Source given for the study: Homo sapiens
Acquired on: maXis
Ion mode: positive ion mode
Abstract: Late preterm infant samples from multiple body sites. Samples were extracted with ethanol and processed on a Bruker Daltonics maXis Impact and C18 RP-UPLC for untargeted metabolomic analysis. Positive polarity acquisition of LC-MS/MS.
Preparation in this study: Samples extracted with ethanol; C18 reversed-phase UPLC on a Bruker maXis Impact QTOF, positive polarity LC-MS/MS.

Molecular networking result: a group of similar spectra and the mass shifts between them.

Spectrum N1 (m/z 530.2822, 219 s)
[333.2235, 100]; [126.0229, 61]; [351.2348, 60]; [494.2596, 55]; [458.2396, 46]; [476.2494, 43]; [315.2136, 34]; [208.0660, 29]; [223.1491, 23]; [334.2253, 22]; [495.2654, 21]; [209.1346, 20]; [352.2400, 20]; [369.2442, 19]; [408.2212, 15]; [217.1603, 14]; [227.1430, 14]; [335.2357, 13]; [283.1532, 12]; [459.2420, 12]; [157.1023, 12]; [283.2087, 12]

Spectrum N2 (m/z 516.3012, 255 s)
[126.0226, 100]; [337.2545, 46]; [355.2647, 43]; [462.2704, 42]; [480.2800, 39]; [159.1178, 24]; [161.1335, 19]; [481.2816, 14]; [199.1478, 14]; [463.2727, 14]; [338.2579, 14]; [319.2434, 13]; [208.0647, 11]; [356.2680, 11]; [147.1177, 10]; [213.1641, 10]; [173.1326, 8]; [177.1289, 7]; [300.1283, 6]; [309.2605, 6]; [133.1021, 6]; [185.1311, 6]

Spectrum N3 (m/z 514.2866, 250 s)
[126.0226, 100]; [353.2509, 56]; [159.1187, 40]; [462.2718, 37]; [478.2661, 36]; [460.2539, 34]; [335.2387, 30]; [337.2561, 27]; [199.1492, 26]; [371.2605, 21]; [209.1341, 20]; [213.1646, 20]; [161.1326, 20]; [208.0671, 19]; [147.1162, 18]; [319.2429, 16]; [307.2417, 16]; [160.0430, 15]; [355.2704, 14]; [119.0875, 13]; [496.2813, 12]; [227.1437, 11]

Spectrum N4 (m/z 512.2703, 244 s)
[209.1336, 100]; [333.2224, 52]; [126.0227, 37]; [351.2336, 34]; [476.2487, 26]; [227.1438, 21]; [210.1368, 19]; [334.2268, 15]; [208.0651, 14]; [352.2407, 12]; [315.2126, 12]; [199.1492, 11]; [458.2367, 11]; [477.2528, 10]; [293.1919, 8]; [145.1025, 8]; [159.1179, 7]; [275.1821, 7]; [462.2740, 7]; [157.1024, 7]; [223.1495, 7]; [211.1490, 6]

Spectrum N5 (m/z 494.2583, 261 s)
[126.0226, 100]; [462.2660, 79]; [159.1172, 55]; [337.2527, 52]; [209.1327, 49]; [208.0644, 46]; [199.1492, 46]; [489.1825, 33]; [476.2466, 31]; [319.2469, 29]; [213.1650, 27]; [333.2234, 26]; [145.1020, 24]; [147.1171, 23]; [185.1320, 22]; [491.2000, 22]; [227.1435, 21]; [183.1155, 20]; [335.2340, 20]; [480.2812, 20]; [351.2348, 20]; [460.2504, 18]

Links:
N2 = N4 +H4 (4.0309)
N2 = N3 +H2 (2.0146)
N1 = N4 +H2O (18.0120)
N3 = N5 +H4O (20.0283)

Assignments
N2: Ion C26H46NO7S+, likely [M+H]+ of C26H45NO7S; structure open. Likely class: Steroids and steroid derivatives. Estimated probability 0.98.
N4: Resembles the [M+H-H2O]+ spectrum of Taurocholic acid (CC(CCC(=O)NCCS(=O)(=O)O)C1CCC2C3C(O)CC4CC(O)CCC4(C)C3CC(O)C12C, m/z 498.2884); the precursor differs by +O -H2. That gives C26H42NO7S+. The scaffold is a hypothesis.
N3: Ion C26H44NO7S+, likely [M+H]+ of C26H43NO7S; structure open. Likely class: Steroids and steroid derivatives.
N1: Ion C26H44NO8S+, likely [M+H]+ of C26H43NO8S; structure open. Likely class: Steroids and steroid derivatives. Estimated probability 0.93.
N5: Ion formula probably C26H40NO6S+.
